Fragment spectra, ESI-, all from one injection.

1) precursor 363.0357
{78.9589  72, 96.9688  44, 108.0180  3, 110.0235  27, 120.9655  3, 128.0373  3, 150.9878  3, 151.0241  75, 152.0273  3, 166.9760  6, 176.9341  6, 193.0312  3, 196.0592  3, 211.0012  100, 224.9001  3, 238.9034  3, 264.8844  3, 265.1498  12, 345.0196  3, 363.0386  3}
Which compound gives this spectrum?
Putatively Xanthosine 5'-monophosphate (C10H13N4O9P, [M-H]-): O=c1[nH]c(=O)c2ncn(C3OC(COP(=O)(O)O)C(O)C3O)c2[nH]1. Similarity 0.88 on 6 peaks. Retention time: 8.1 min.
Annotated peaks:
  78.9589 = O3P- metaphosphate
  96.9688 = H2O4P- dihydrogen phosphate
  151.0241 = C4H7O6-

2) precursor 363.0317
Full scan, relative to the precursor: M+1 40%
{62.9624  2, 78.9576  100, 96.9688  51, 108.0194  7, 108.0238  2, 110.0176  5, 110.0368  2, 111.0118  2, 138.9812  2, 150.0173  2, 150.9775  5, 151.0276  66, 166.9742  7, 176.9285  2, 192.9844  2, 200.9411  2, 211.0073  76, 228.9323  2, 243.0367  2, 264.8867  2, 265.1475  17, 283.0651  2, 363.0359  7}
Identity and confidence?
Level 2: Xanthosine 5'-monophosphate | C10H13N4O9P | [M-H]- | O=c1[nH]c(=O)c2ncn(C3OC(COP(=O)(O)O)C(O)C3O)c2[nH]1. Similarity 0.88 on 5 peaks. Retention time: 8.0 min.
Annotated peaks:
  96.9688 = H2O4P- dihydrogen phosphate
  108.0194 = C4H2N3O-
  151.0276 = C3H8N2O3P-
  363.0359 = C10H12N4O9P- precursor

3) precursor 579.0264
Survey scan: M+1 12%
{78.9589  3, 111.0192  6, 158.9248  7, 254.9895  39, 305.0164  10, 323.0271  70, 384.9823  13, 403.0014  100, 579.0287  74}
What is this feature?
Ion formula C15H21N2O18P2-; adduct and structure open. Class: Pyrimidine nucleotides. Retention time: 8.0 min.
Annotated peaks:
  111.0192 = C4H3N2O2-
  579.0287 = C15H21N2O18P2- precursor

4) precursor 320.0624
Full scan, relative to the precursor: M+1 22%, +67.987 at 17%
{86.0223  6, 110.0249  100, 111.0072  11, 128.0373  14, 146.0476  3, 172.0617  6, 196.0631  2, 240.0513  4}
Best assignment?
Likely formula C11H15NO10 ([M-H]-, ion C11H14NO10-). Class: Carboxylic acids and derivatives. Retention time: 8.1 min.
Ranked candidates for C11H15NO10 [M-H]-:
  0.47 O=C(O)CCC(NC(=O)CC(O)(CC(=O)O)C(=O)O)C(=O)O
  0.30 O=C(O)CCC(NC(=O)C(O)(CC(=O)O)CC(=O)O)C(=O)O
  0.23 none of these
Annotated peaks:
  110.0249 = C5H4NO2-
  172.0617 = C7H10NO4-
  240.0513 = C10H10NO6- (CH4O4 lost)

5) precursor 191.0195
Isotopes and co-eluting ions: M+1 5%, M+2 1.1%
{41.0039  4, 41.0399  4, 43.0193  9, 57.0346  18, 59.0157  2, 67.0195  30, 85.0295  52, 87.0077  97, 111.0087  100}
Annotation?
C6H8O7, seen as [M-H]-. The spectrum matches Citric acid, O=C(O)CC(O)(CC(=O)O)C(=O)O (MSI level 2). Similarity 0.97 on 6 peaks. Retention time: 8.3 min.
Annotated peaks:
  41.0039 = C2HO-
  57.0346 = C3H5O-
  67.0195 = C4H3O-
  85.0295 = C4H5O2-
  87.0077 = C3H3O3-
  111.0087 = C5H3O3- (CH4O4 lost)

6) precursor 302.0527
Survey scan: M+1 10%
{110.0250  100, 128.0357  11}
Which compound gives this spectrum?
Likely formula C11H13NO9 ([M-H]-, ion C11H12NO9-). Retention time: 8.0 min.
Ranked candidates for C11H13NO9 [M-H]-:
  0.12 O=C(O)CCC(C(=O)O)N1C(=O)CC(O)(CC(=O)O)C1=O
  0.11 O=C(O)C=C(CC(=O)NC(CCC(=O)O)C(=O)O)C(=O)O (in silico)
  0.77 none of these
Annotated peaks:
  110.0250 = C5H4NO2-
  128.0357 = C5H6NO3-

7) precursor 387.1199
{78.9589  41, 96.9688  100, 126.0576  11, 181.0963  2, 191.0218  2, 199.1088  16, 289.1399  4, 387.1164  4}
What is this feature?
Likely formula C12H25N2O10P ([M-H]-, ion C12H24N2O10P-). Retention time: 8.1 min.
Annotated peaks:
  78.9589 = O3P-
  96.9688 = H2O4P-
  387.1164 = C12H24N2O10P- precursor

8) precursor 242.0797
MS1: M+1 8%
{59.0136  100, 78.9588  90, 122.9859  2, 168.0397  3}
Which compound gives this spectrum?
Ion formula C7H17NO6P-; adduct and structure open. Retention time: 8.3 min.
Ranked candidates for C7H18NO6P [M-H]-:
  0.10 CN(C)CCOP(=O)(O)OCC(O)CO
  0.90 none of these
Annotated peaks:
  59.0136 = C2H3O2-
  78.9588 = O3P-

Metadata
Organism or sample type: Homo sapiens
MS platform: ABI Sciex 6600 TripleTOF
Material: Cultured cells
Strain: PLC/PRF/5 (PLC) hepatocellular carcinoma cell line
Genotype: circLARP2 knockout
Run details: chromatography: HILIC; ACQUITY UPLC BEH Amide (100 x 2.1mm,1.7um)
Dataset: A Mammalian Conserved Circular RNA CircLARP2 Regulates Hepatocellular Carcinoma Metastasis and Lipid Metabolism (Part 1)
